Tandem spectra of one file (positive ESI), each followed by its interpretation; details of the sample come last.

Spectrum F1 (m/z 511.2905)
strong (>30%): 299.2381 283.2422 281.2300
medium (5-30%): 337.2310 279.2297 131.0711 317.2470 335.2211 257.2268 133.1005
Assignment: Ion C27H43O9+, likely [M+H]+ of C27H42O9; structure open. Class: Steroids and steroid derivatives. It comes off at 300 s.
Chance of each structure for C27H42O9 [M+H]+: 17alpha-hydroxypregnanolone glucuronide, CC(=O)C1(O)CCC2C3CCC4CC(OC5OC(C(=O)O)C(O)C(O)C5O)CCC4(C)C3CCC21C: 0.41 | CC12CCC(O)CC1CCC1C2CCC2(C)C(C(=O)COC3OC(C(=O)O)C(O)C(O)C3O)CCC12: 0.06 | not listed: 0.53
Annotated peaks: m/z 317.2470 C21H33O2+ | m/z 299.2381 C21H31O+ | m/z 283.2422 C21H31+ | m/z 257.2268 C19H29+ | m/z 133.1005 C10H13+ | m/z 131.0711 C6H11O3+

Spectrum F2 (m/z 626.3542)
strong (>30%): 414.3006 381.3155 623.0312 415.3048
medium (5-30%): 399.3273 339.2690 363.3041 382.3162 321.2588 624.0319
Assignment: Ion C32H52NO11+, likely [M+H]+ of C32H51NO11; structure open. Class: Steroids and steroid derivatives. It comes off at 291 s.
Chance of each structure for C32H51NO11 [M+H]+: Glycochenodeoxycholic acid 3-glucuronide, CC(CCC(=O)NCC(=O)O)C1CCC2C3C(O)CC4CC(OC5OC(C(=O)O)C(O)C(O)C5O)CCC4(C)C3CCC12C: 0.23 | CC(CCC(=O)NCC(=O)O)C1CCC2C3CCC4CC(OC5OC(C(=O)O)C(O)C(O)C5O)CCC4(C)C3CC(O)C12C (in silico): 0.13 | not listed: 0.64
Annotated peaks: m/z 414.3006 C26H40NO3+ | m/z 399.3273 C27H43O2+ | m/z 381.3155 C27H41O+ | m/z 363.3041 C27H39+ | m/z 339.2690 C24H35O+ | m/z 321.2588 C24H33+

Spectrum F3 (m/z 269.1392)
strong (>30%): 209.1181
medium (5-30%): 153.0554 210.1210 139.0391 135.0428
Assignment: Ion C14H21O5+, likely [M+H]+ of C14H20O5; structure open. It comes off at 285 s.
Chance of each structure for C14H20O5 [M+H]+: CCCCCc1oc(CCC(=O)O)c(C(=O)O)c1C: 0.48 | not listed: 0.52
Annotated peaks: m/z 209.1181 C12H17O3+ | m/z 153.0554 C8H9O3+ | m/z 139.0391 C7H7O3+

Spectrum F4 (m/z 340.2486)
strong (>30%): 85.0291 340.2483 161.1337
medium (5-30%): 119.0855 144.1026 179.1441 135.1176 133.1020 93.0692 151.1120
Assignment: [M+H]+ of CAR 12:2, C19H33NO4 (rule-based lipid annotation). It comes off at 293 s.
Annotated peaks: m/z 340.2483 C19H34NO4+ (precursor) | m/z 179.1441 C12H19O+ | m/z 161.1337 C12H17+ | m/z 151.1120 C10H15O+ | m/z 144.1026 C7H14NO2+ | m/z 135.1176 C10H15+ | m/z 133.1020 C10H13+ | m/z 119.0855 C9H11+ | m/z 93.0692 C7H9+ | m/z 85.0291 C4H5O2+

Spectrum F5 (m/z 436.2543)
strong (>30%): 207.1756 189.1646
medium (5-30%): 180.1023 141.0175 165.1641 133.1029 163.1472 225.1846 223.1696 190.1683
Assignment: The ion is C20H38NO9+. It comes off at 282 s.
Annotated peaks: m/z 225.1846 C14H25O2+ | m/z 223.1696 C14H23O2+ | m/z 207.1756 C14H23O+ | m/z 189.1646 C14H21+ | m/z 180.1023 C10H14NO2+ | m/z 165.1641 C12H21+ | m/z 141.0175 C6H5O4+

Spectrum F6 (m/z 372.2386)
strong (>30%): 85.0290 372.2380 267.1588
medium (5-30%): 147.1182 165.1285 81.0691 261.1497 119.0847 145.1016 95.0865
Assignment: [M+H]+ of CAR 12:2;O2, C19H33NO6 (rule-based lipid annotation). It comes off at 241 s.
Annotated peaks: m/z 372.2380 C19H34NO6+ (precursor) | m/z 267.1588 C15H23O4+ | m/z 261.1497 C16H21O3+ | m/z 165.1285 C11H17O+ | m/z 145.1016 C11H13+ | m/z 95.0865 C7H11+ | m/z 85.0290 C4H5O2+ | m/z 81.0691 C6H9+

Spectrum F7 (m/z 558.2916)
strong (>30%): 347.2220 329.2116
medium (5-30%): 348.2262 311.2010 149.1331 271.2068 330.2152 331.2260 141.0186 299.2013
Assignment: Ion C27H44NO11+, likely [M+NH4]+ of C27H40O11; structure open. Class: Steroids and steroid derivatives. It comes off at 240 s.
Chance of each structure for C27H40O11 [M+NH4]+: CC12CCC(OC3OC(C(=O)O)C(O)C(O)C3O)CC1CCC1C2C(=O)CC2(C)C1CCC2(O)C(=O)CO: 0.19 | CC12CCC(O)CC1CCC1C2C(=O)CC2(C)C1CCC2(O)C(=O)COC1OC(C(=O)O)C(O)C(O)C1O: 0.19 | Tetrahydroaldosterone-3-glucuronide, CC12CCC(OC3OC(C(=O)O)C(O)C(O)C3O)CC1CCC1C2C2CC3(C(O)O2)C(C(=O)CO)CCC13: 0.03 | not listed: 0.59
Annotated peaks: m/z 347.2220 C21H31O4+ | m/z 329.2116 C21H29O3+ | m/z 299.2013 C20H27O2+ | m/z 271.2068 C19H27O+ | m/z 149.1331 C11H17+ | m/z 141.0186 C6H5O4+

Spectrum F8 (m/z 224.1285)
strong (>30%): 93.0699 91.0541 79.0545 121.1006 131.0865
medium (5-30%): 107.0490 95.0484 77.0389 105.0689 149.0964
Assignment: The ion is C12H18NO3+. Class: Carboxylic acids and derivatives. It comes off at 267 s.
Annotated peaks: m/z 149.0964 C10H13O+ | m/z 131.0865 C10H11+ | m/z 121.1006 C9H13+ | m/z 107.0490 C7H7O+ | m/z 95.0484 C6H7O+ | m/z 93.0699 C7H9+ | m/z 91.0541 C7H7+ | m/z 79.0545 C6H7+ | m/z 77.0389 C6H5+

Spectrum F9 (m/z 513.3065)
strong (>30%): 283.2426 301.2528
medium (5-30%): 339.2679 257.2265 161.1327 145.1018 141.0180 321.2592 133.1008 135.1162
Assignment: Ion C27H45O9+, likely [M+H]+ of C27H44O9; structure open. Class: Steroids and steroid derivatives. It comes off at 288 s.
Annotated peaks: m/z 339.2679 C24H35O+ | m/z 321.2592 C24H33+ | m/z 301.2528 C21H33O+ | m/z 283.2426 C21H31+ | m/z 257.2265 C19H29+ | m/z 161.1327 C12H17+ | m/z 145.1018 C11H13+ | m/z 141.0180 C6H5O4+ | m/z 135.1162 C10H15+ | m/z 133.1008 C10H13+

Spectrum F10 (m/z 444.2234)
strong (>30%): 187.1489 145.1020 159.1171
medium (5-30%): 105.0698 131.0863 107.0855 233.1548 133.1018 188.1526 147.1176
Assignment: Ion C21H34NO9+, likely [M+NH4]+ of C21H30O9; structure open. It comes off at 242 s.
Annotated peaks: m/z 233.1548 C15H21O2+ | m/z 187.1489 C14H19+ | m/z 159.1171 C12H15+ | m/z 147.1176 C11H15+ | m/z 145.1020 C11H13+ | m/z 133.1018 C10H13+ | m/z 131.0863 C10H11+ | m/z 107.0855 C8H11+ | m/z 105.0698 C8H9+

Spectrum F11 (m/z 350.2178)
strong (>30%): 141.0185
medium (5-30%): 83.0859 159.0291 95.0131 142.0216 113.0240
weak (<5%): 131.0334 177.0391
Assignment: Ion C16H32NO7+, likely [M+NH4]+ of C16H28O7; structure open. Class: Organooxygen compounds. It comes off at 272 s.
Chance of each structure for C16H28O7 [M+NH4]+: CC1CCC(C(C)C)C(OC2OC(C(=O)O)C(O)C(O)C2O)C1: 0.27 | not listed: 0.73
Annotated peaks: m/z 177.0391 C6H9O6+ | m/z 159.0291 C6H7O5+ | m/z 141.0185 C6H5O4+ | m/z 131.0334 C5H7O4+ | m/z 113.0240 C5H5O3+ | m/z 95.0131 C5H3O2+ | m/z 83.0859 C6H11+

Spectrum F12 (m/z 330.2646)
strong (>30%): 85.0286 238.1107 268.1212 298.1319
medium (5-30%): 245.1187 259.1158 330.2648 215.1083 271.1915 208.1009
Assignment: Level 3: CAR 11:0 | C18H35NO4 | [M+H]+. Branching and the place of the chain on the backbone are not determined. It comes off at 308 s.
Annotated peaks: m/z 330.2648 C18H36NO4+ (precursor) | m/z 271.1915 C15H27O4+ | m/z 85.0286 C4H5O2+

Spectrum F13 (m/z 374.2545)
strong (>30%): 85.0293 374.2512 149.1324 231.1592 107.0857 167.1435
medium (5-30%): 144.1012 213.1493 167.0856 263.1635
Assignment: CAR 12:1;O2, C19H35NO6, [M+H]+; acylcarnitine by its class-specific fragments. It comes off at 247 s.
Annotated peaks: m/z 374.2512 C19H36NO6+ (precursor) | m/z 231.1592 C12H23O4+ | m/z 213.1493 C12H21O3+ | m/z 167.1435 C11H19O+ | m/z 167.0856 C13H11+ | m/z 149.1324 C11H17+ | m/z 144.1012 C7H14NO2+ | m/z 107.0857 C8H11+ | m/z 85.0293 C4H5O2+

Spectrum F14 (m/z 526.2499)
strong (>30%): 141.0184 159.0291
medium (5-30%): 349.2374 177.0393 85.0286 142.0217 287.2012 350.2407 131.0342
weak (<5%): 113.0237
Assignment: Ion C22H40NO13+, likely [M+NH4]+ of C22H36O13; structure open. It comes off at 237 s.
Annotated peaks: m/z 349.2374 C21H33O4+ | m/z 287.2012 C19H27O2+ | m/z 177.0393 C6H9O6+ | m/z 159.0291 C6H7O5+ | m/z 141.0184 C6H5O4+ | m/z 131.0342 C5H7O4+ | m/z 113.0237 C5H5O3+ | m/z 85.0286 C4H5O2+

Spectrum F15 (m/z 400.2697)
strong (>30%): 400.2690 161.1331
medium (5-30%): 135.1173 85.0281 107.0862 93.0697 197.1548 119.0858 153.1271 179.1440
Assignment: Level 3: CAR 14:2;O2 | C21H37NO6 | [M+H]+. It comes off at 260 s.
Annotated peaks: m/z 400.2690 C21H38NO6+ (precursor) | m/z 197.1548 C12H21O2+ | m/z 179.1440 C12H19O+ | m/z 161.1331 C12H17+ | m/z 153.1271 C10H17O+ | m/z 135.1173 C10H15+ | m/z 119.0858 C9H11+ | m/z 107.0862 C8H11+ | m/z 93.0697 C7H9+ | m/z 85.0281 C4H5O2+

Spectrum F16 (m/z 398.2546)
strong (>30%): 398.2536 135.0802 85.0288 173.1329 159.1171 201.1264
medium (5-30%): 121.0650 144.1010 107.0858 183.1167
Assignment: Lipid: CAR 14:3;O2 (C21H35NO6, [M+H]+). It comes off at 255 s.
Annotated peaks: m/z 398.2536 C21H36NO6+ (precursor) | m/z 183.1167 C14H15+ | m/z 173.1329 C13H17+ | m/z 159.1171 C12H15+ | m/z 135.0802 C9H11O+ | m/z 121.0650 C8H9O+ | m/z 107.0858 C8H11+ | m/z 85.0288 C4H5O2+

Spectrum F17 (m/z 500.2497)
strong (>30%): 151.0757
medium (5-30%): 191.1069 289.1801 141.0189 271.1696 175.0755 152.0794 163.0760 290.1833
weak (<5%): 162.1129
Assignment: Ion C24H38NO10+, likely [M+NH4]+ of C24H34O10; structure open. It comes off at 274 s.
Annotated peaks: m/z 289.1801 C18H25O3+ | m/z 271.1696 C18H23O2+ | m/z 191.1069 C12H15O2+ | m/z 175.0755 C11H11O2+ | m/z 163.0760 C10H11O2+ | m/z 162.1129 C7H16NO3+ | m/z 151.0757 C9H11O2+ | m/z 141.0189 C6H5O4+

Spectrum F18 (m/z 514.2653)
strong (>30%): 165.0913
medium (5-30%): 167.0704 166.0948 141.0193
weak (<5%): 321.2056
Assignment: Ion C25H40NO10+, likely [M+NH4]+ of C25H36O10; structure open. It comes off at 282 s.
Chance of each structure for C25H36O10 [M+NH4]+: alpha-CMBHC glucuronide, Cc1c(C)c2c(c(C)c1OC1OC(C(=O)O)C(O)C(O)C1O)CCC(C)(CCCC(C)C(=O)O)O2: 0.19 | not listed: 0.81
Annotated peaks: m/z 321.2056 C19H29O4+ | m/z 167.0704 C9H11O3+ | m/z 165.0913 C10H13O2+ | m/z 141.0193 C6H5O4+

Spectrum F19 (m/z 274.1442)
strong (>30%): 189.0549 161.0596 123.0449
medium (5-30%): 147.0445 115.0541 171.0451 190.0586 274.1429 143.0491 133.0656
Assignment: The ion is C16H20NO3+. It comes off at 244 s.
Annotated peaks: m/z 274.1429 C16H20NO3+ (precursor) | m/z 189.0549 C11H9O3+ | m/z 171.0451 C11H7O2+ | m/z 161.0596 C10H9O2+ | m/z 147.0445 C9H7O2+ | m/z 143.0491 C10H7O+ | m/z 133.0656 C9H9O+ | m/z 123.0449 C7H7O2+ | m/z 115.0541 C9H7+

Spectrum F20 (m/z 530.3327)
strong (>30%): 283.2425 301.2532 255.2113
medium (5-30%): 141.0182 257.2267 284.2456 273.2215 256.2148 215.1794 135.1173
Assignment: Ion C27H48NO9+, likely [M+NH4]+ of C27H44O9; structure open. Class: Steroids and steroid derivatives. It comes off at 288 s.
Chance of each structure for C27H44O9 [M+NH4]+: Pregnanetriol 3a-O-b-glucuronide, CC(O)C1(O)CCC2C3CCC4CC(OC5OC(C(=O)O)C(O)C(O)C5O)CCC4(C)C3CCC21C: 0.14 | CC12CCC(O)CC1CCC1C2CCC2(C)C(C(CO)OC3OC(C(=O)O)C(O)C(O)C3O)CCC12: 0.04 | not listed: 0.82
Annotated peaks: m/z 301.2532 C21H33O+ | m/z 283.2425 C21H31+ | m/z 273.2215 C19H29O+ | m/z 257.2267 C19H29+ | m/z 255.2113 C19H27+ | m/z 215.1794 C16H23+ | m/z 141.0182 C6H5O4+ | m/z 135.1173 C10H15+

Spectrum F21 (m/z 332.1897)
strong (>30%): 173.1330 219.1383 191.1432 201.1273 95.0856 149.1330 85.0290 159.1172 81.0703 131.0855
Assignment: The ion is C16H30NO4S+. It comes off at 245 s.
Annotated peaks: m/z 219.1383 C14H19O2+ | m/z 201.1273 C14H17O+ | m/z 191.1432 C13H19O+ | m/z 173.1330 C13H17+ | m/z 159.1172 C12H15+ | m/z 149.1330 C11H17+ | m/z 131.0855 C10H11+ | m/z 95.0856 C7H11+ | m/z 85.0290 C4H5O2+ | m/z 81.0703 C6H9+

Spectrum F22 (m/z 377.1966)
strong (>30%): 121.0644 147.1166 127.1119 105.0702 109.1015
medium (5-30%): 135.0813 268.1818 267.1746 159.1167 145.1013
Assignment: Ion C21H29O6+, likely [M+H]+ of C21H28O6; structure open. It comes off at 239 s.
Chance of each structure for C21H28O6 [M+H]+: CC12CCC(=O)C=C1CCC1C2C(O)CC2(C)C1CCC2(O)C(=O)C(=O)O (in silico): 0.11 | CC12CC(C=O)C(=O)C=C1CCC1C2C(O)CC2(C)C1CCC2(O)C(=O)O: 0.08 | 18-Oxocortisol, CC12CCC(=O)C=C1CCC1C2C(O)CC2(C=O)C1CCC2(O)C(=O)CO: 0.07 | CC12C=CC(=O)C=C1CCC1C2CCC2(C)C1CCC2(O)C(O)(O)C(=O)O: 0.03 | not listed: 0.71
Annotated peaks: m/z 268.1818 C19H24O+• | m/z 267.1746 C19H23O+ | m/z 159.1167 C12H15+ | m/z 147.1166 C11H15+ | m/z 145.1013 C11H13+ | m/z 135.0813 C9H11O+ | m/z 127.1119 C8H15O+ | m/z 121.0644 C8H9O+ | m/z 109.1015 C8H13+ | m/z 105.0702 C8H9+

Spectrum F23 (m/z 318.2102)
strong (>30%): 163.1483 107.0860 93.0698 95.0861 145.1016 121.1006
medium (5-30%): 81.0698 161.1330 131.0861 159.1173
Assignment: Ion formula probably C16H32NO3S+. It comes off at 245 s.
Annotated peaks: m/z 163.1483 C12H19+ | m/z 161.1330 C12H17+ | m/z 159.1173 C12H15+ | m/z 145.1016 C11H13+ | m/z 131.0861 C10H11+ | m/z 121.1006 C9H13+ | m/z 107.0860 C8H11+ | m/z 95.0861 C7H11+ | m/z 93.0698 C7H9+ | m/z 81.0698 C6H9+

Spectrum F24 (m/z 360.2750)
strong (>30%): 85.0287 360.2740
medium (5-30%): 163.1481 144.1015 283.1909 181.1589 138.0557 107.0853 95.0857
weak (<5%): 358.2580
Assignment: CAR 12:0;O, C19H37NO5, [M+H]+; acylcarnitine by its class-specific fragments. It comes off at 270 s.
Annotated peaks: m/z 360.2740 C19H38NO5+ (precursor) | m/z 283.1909 C16H27O4+ | m/z 181.1589 C12H21O+ | m/z 163.1481 C12H19+ | m/z 144.1015 C7H14NO2+ | m/z 138.0557 C7H8NO2+ | m/z 107.0853 C8H11+ | m/z 95.0857 C7H11+ | m/z 85.0287 C4H5O2+

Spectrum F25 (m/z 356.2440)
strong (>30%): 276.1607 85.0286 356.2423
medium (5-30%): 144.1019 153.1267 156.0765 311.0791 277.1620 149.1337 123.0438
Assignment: Lipid: CAR 12:2;O (C19H33NO5, [M+H]+). It comes off at 235 s.
Annotated peaks: m/z 356.2423 C19H34NO5+ (precursor) | m/z 276.1607 C16H22NO3+ | m/z 153.1267 C10H17O+ | m/z 149.1337 C11H17+ | m/z 144.1019 C7H14NO2+ | m/z 123.0438 C7H7O2+ | m/z 85.0286 C4H5O2+

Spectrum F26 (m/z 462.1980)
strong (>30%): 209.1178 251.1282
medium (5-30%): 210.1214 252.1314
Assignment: Ion C20H32NO11+, likely [M+NH4]+ of C20H28O11; structure open. It comes off at 285 s.
Annotated peaks: m/z 251.1282 C14H19O4+ | m/z 209.1178 C12H17O3+

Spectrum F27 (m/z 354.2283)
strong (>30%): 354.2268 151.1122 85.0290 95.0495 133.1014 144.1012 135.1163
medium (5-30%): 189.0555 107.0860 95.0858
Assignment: Lipid: CAR 12:3;O (C19H31NO5, [M+H]+). The places of the oxygens and of any double bond are not determined. It comes off at 253 s.
Annotated peaks: m/z 354.2268 C19H32NO5+ (precursor) | m/z 189.0555 C11H9O3+ | m/z 151.1122 C10H15O+ | m/z 144.1012 C7H14NO2+ | m/z 135.1163 C10H15+ | m/z 133.1014 C10H13+ | m/z 107.0860 C8H11+ | m/z 95.0858 C7H11+ | m/z 95.0495 C6H7O+ | m/z 85.0290 C4H5O2+

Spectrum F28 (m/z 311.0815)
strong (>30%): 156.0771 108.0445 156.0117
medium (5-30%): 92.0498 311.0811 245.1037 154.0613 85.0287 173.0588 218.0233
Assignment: The ion is C12H15N4O4S+. Class: Benzene and substituted derivatives. It comes off at 234 s.
Annotated peaks: m/z 311.0811 C12H15N4O4S+ (precursor) | m/z 245.1037 C12H13N4O2+ | m/z 218.0233 C6H8N3O4S+ | m/z 173.0588 C9H7N3O+• | m/z 156.0771 C6H10N3O2+ | m/z 156.0117 C6H6NO2S+ | m/z 154.0613 C6H8N3O2+ | m/z 108.0445 C6H6NO+ | m/z 92.0498 C6H6N+ | m/z 85.0287 C4H5O2+

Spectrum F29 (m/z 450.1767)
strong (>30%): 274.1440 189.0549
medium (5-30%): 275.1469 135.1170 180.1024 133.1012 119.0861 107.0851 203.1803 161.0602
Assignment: Ion C22H28NO9+, likely [M+H]+ of C22H27NO9; structure open. Class: Organooxygen compounds. It comes off at 234 s.
Chance of each structure for C22H27NO9 [M+H]+: O=C(O)C1OC(Oc2cc(C=CC=CC(=O)N3CCCCC3)ccc2O)C(O)C(O)C1O: 0.17 | O=C(O)C1OC(Oc2ccc(C=CC=CC(=O)N3CCCCC3)cc2O)C(O)C(O)C1O (in silico): 0.06 | not listed: 0.77
Annotated peaks: m/z 274.1440 C16H20NO3+ | m/z 203.1803 C15H23+ | m/z 189.0549 C11H9O3+ | m/z 180.1024 C10H14NO2+ | m/z 161.0602 C10H9O2+ | m/z 135.1170 C10H15+ | m/z 133.1012 C10H13+ | m/z 119.0861 C9H11+ | m/z 107.0851 C8H11+

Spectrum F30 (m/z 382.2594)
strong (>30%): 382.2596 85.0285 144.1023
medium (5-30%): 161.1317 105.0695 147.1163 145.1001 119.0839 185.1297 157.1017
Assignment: [M+H]+ of CAR 14:3;O, C21H35NO5 (rule-based lipid annotation). Only the carbons, unsaturation and extra oxygens of the chain are known. It comes off at 253 s.
Annotated peaks: m/z 382.2596 C21H36NO5+ (precursor) | m/z 157.1017 C12H13+ | m/z 147.1163 C11H15+ | m/z 144.1023 C7H14NO2+ | m/z 105.0695 C8H9+ | m/z 85.0285 C4H5O2+

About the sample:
Organism or sample type: Homo sapiens
MS platform: maXis
Method: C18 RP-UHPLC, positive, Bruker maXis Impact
Material: urine
Treatment: before probiotic supplement
Clinical group: pregnant
Study: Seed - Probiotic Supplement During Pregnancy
